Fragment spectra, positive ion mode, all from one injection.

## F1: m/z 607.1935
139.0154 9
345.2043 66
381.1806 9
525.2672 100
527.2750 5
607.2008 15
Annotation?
Unknown. RT 531 s.

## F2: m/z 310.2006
81.0701 13 C6H9+
91.0543 8 C7H7+
109.1013 11 C8H13+
110.0601 20 C6H8NO+
124.0758 92 C7H10NO+
134.0965 12 C9H12N+
136.0758 97 C8H10NO+
138.0914 15 C8H12NO+
148.0758 46 C9H10NO+
150.0915 19 C9H12NO+
161.0838 14 C10H11NO+•
162.0916 72 C10H12NO+
164.0708 8 C9H10NO2+
164.1072 13 C10H14NO+
176.1071 22 C11H14NO+
246.1854 34 C16H24NO+ (CH2O2 + H2O lost)
256.1697 16 C17H22NO+ (3 H2O lost)
274.1801 100 C17H24NO2+ (2 H2O lost)
Identity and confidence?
Likely formula C17H27NO4 ([M+H]+, ion C17H28NO4+). RT 538 s.

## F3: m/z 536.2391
108.0808 10 C7H10N+
122.0963 9 C8H12N+
150.0915 100 C9H12NO+
172.0396 23 C10H6NO2+
204.0657 25 C11H10NO3+
265.0968 13 C16H13N2O2+
279.1127 13 C17H15N2O2+
293.0925 14 C17H13N2O3+
309.1235 12 C18H17N2O3+
311.1379 11
327.1342 24 C18H19N2O4+
335.1016 10 C19H15N2O4+
339.1344 42 C19H19N2O4+
355.1293 18 C19H19N2O5+
367.1295 41 C20H19N2O5+
463.2099 9
476.2190 23 C27H30N3O5+ (C2H4O2 lost)
504.2136 67 C28H30N3O6+ (CH4O lost)
Annotation?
Likely formula C29H33N3O7 ([M+H]+, ion C29H34N3O7+). RT 539 s.

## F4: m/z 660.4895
87.0442 10 C4H7O2+
89.0598 69 C4H9O2+
101.0599 10 C5H9O2+
101.0962 7 C6H13O+
103.0755 51 C5H11O2+
115.0755 21 C6H11O2+
117.0911 100 C6H13O2+
131.0706 5 C6H11O3+
133.0861 53 C6H13O3+
161.1175 25 C8H17O3+
175.1333 31 C9H19O3+
177.1124 15 C8H17O4+
219.1588 13 C11H23O4+
233.1748 9 C12H25O4+
447.3474 14
459.2803 19 C20H43O11+
Which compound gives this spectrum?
Likely formula C32H66O12 ([M+NH4]+, ion C32H70NO12+). RT 541 s.
Possible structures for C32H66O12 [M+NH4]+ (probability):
- CC(O)COC(C)COC(C)COC(C)COC(C)COC(C)COC(C)COC(C)COC(C)COC(C)COCCO (in silico), p=8%
- CC(CO)OCC(C)OCC(C)OCC(C)OCC(C)OCC(C)OCC(C)OCC(C)OCC(C)OCC(C)OCCO (in silico), p=6%
- CCOCC(O)COC(C)COC(C)COC(C)COC(C)COC(C)COC(C)COC(C)COC(C)COC(C)CO, p=4%
- not listed, p=82%

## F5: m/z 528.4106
89.0598 100 C4H9O2+
111.1163 4 C8H15+
133.0860 80 C6H13O3+
177.1123 27 C8H17O4+
327.2013 79 C14H31O8+
Annotation?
Likely formula C26H54O9 ([M+NH4]+, ion C26H58NO9+). RT 542 s.
Possible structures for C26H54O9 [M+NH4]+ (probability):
- CCCCCCCCCCC(O)COCCOCCOCCOCCOCCOCCOCCO, p=15%
- OCCCCCCCCCCCCOCCOCCOCCOCCOCCOCCOCCO (in silico), p=5%
- CCCCCCCCCCCC(O)OCCOCCOCCOCCOCCOCCOCCO (in silico), p=3%
- not listed, p=77%

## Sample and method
Sample origin: Pseudo-nitzschia hasleana
Acquired on: Q-Exactive
Sample metadata: extract: filtered (DOM); material: culture dissolved organic matter
Dataset: Pseudonitzschia Metabolomes
